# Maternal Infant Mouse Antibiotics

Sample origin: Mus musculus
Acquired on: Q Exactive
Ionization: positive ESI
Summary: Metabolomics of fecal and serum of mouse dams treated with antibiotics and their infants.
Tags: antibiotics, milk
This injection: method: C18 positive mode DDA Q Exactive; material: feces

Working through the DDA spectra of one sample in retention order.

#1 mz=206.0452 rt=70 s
intense (50-100%): 178.0501 [C9H8NO3+] 206.0451 [C10H8NO4+ (precursor)]
moderate (10-50%): 146.0602 162.0552 [C9H8NO2+] 188.0707
faint (0-10%): 129.0548 136.0759 147.0636 147.0804 171.0655 179.0534 189.0744
Annotation: Likely formula C10H7NO4 ([M+H]+, ion C10H8NO4+). Class: Quinolines and derivatives. (p = 0.97).
Possible structures for C10H7NO4 [M+H]+ (probability): xanthurenic acid, O=C(O)c1cc(O)c2cccc(O)c2n1 (21%); 6-hydroxykynurenic acid, O=C(O)c1cc(=O)c2cc(O)ccc2[nH]1 (4%); other (75%)

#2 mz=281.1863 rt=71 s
intense (50-100%): 86.0966 [C5H12N+] 281.1862 [C15H25N2O3+ (precursor)]
moderate (10-50%): 137.0599 [C8H9O2+] 162.0552 264.1596 [C15H22NO3+]
faint (0-10%): 69.0703 [C5H9+] 72.0811 87.0999 103.1230 [C5H15N2+] 114.0664 120.0809 [C8H10N+] 126.0220 128.0709 128.1070 [C7H14NO+] 138.0632 166.0865 [C9H12NO2+] 179.0706 [C10H11O3+] 235.1081 236.0556 264.0502 266.9249
Annotation: Likely formula C15H24N2O3 ([M+H]+, ion C15H25N2O3+). Class: Phenols. (p = 0.97).
Possible structures for C15H24N2O3 [M+H]+ (probability): COc1cc(CCC(=O)NCCCCCN)ccc1O (in silico) (19%); other (81%)

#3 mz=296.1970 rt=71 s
intense (50-100%): 100.0758 [C5H10NO+] 296.1968 [C15H26N3O3+ (precursor)]
moderate (10-50%): 72.0811 [C4H10N+] 84.0809 [C5H10N+] 114.0664 [C4H8N3O+] 132.0809 [C9H10N+] 134.0965 [C9H12N+] 178.0863 [C10H12NO2+] 182.1291 [C9H16N3O+] 250.1078 260.1754 [C15H22N3O+]
faint (0-10%): 70.0655 [C4H8N+] 86.0967 [C5H12N+] 96.0446 [C5H6NO+] 101.0791 107.0492 [C7H7O+] 110.0714 [C5H8N3+] 130.0863 [C6H12NO2+] 161.1073 [C10H13N2+] 162.0553 [C9H8NO2+] 162.0916 [C10H12NO+] 195.1127 [C10H15N2O2+] 216.0657 219.1493 [C13H19N2O+] 262.0714 278.1745 278.1868 [C15H24N3O2+] 280.0821
Annotation: Tentative composition C15H26N3O3+. This ion alone may not settle the call. (p = 0.51)

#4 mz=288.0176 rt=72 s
intense (50-100%): 162.0552 [C9H8NO2+] 242.0120 [C9H8NO5S+]
moderate (10-50%): 130.0865 243.0157
faint (0-10%): 72.0812 101.0598 111.0442 [C6H7O2+] 112.0758 146.0926 208.8834 226.8939 264.8730 270.0070 [C10H8NO6S+] 271.1081
Annotation: Likely formula C10H9NO7S ([M+H]+, ion C10H10NO7S+). (p = 0.94)

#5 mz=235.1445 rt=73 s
intense (50-100%): 147.0442 [C9H7O2+]
moderate (10-50%): 72.0811 [C4H10N+] 84.0810 [C5H10N+] 89.1074 [C4H13N2+] 148.0475 218.1180 [C13H16NO2+] 235.1443 [C13H19N2O2+ (precursor)]
faint (0-10%): 70.0655 90.9767 104.0707 [C4H10NO2+] 127.0390 165.0912 [C10H13O2+] 176.0707 193.9301 213.9227 216.1234 217.1074
Annotation: Likely formula C13H18N2O2 ([M+H]+, ion C13H19N2O2+). (p = 0.96).
Possible structures for C13H18N2O2 [M+H]+ (probability): Coumaroyl putrescin, NCCCCNC(=O)C=Cc1ccc(O)cc1 (8%); N-(4-aminobutyl)-3-(3-hydroxyphenyl)prop-2-enamide, NCCCCNC(=O)C=Cc1cccc(O)c1 (6%); other (86%)

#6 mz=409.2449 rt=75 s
intense (50-100%): 70.0656 [C4H8N+] 98.0602 [C5H8NO+] 215.1393 [C10H19N2O3+]
moderate (10-50%): 72.0812 [C4H10N+] 126.0552 [C6H8NO2+] 195.1131 [C10H15N2O2+] 312.1920 [C15H26N3O4+] 409.2453 [C20H33N4O5+ (precursor)]
faint (0-10%): 81.0701 84.0809 [C5H10N+] 85.0287 [C4H5O2+] 86.0967 [C5H12N+] 116.0709 [C5H10NO2+] 120.0808 [C8H10N+] 127.0588 131.0497 [C9H7O+] 167.1179 [C9H15N2O+] 211.1082 [C10H15N2O3+] 213.1243 [C10H17N2O3+] 216.1427 228.1351 [C10H18N3O3+] 258.2370 292.3248 313.1953 326.1974 [C17H28NO5+] 327.2006 401.4198 403.0977
Annotation: Likely formula C20H32N4O5 ([M+H]+, ion C20H33N4O5+). Class: Polypeptides. (p = 0.98).
Possible structures for C20H32N4O5 [M+H]+ (probability): CC(C)C(NC(=O)C1CCCN1C(=O)C1CCCN1C(=O)C1CCCN1)C(=O)O (in silico) (22%); other (78%)

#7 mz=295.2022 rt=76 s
intense (50-100%): 72.0811 [C4H10N+] 100.0758 [C5H10NO+] 295.2018 [C16H27N2O3+ (precursor)]
moderate (10-50%): 70.0655 [C4H8N+] 86.0966 [C5H12N+] 107.0493 [C7H7O+] 130.1228 [C7H16NO+] 136.0395 [C7H6NO2+] 220.1337 [C13H18NO2+] 267.8835 278.1753 [C16H24NO3+] 279.1343
faint (0-10%): 73.0844 84.0809 [C5H10N+] 85.0286 [C4H5O2+] 88.0758 [C4H10NO+] 136.0758 [C8H10NO+] 159.0653 162.0913 [C10H12NO+] 175.0601 182.0812 [C9H12NO3+] 216.0659 232.9237 261.0973 262.0711 278.1508 279.1802 280.0814
Annotation: Tentative composition C16H27N2O3+. (p = 0.69)

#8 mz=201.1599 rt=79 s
intense (50-100%): 86.0966 [C5H12N+] 128.1072 [C7H14NO+] 131.9745 145.1337 [C7H17N2O+]
moderate (10-50%): 74.0603 [C3H8NO+] 93.0700 [C7H9+] 95.0856 [C7H11+] 113.9638 115.9795 121.1013 132.9698 137.0962 [C9H13O+] 142.1229 [C8H16NO+] 149.9852 159.1494 [C8H19N2O+] 159.9694 177.9799 201.1598 [C10H21N2O2+ (precursor)]
faint (0-10%): 84.0810 [C5H10N+] 85.0649 [C5H9O+] 97.0650 [C6H9O+] 125.0602 128.9508 146.1371 154.0864 165.0912 167.1068 177.9564
Annotation: Likely formula C10H20N2O2 ([M+H]+, ion C10H21N2O2+). Class: Carboxylic acids and derivatives. (p = 0.96).
Possible structures for C10H20N2O2 [M+H]+ (probability): CCC(=O)NCCCCCNC(C)=O (in silico) (13%); other (87%)
